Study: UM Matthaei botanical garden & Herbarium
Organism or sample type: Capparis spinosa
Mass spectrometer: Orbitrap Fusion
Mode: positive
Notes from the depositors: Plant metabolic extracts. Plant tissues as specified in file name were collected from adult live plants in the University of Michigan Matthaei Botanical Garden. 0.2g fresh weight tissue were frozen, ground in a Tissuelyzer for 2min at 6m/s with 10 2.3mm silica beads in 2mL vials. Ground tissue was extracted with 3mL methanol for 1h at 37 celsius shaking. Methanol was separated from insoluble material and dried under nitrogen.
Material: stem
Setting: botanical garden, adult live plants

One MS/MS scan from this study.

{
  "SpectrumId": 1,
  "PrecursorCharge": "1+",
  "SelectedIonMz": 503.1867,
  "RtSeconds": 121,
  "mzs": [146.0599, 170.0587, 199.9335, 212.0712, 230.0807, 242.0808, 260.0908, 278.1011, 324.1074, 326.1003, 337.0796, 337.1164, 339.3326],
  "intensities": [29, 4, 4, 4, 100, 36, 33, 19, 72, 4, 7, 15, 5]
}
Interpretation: Ion C21H31N2O12+, likely [M+NH4]+ of C21H27NO12; structure open. Confidence 0.90.
Peak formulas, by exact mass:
- 146.0599 C9H8NO+
- 212.0712 C13H10NO2+
- 230.0807 C13H12NO3+
- 242.0808 C14H12NO3+
- 260.0908 C14H14NO4+
- 278.1011 C14H16NO5+
- 324.1074 C15H18NO7+
- 326.1003 C18H16NO5+
- 337.1164 C19H17N2O4+
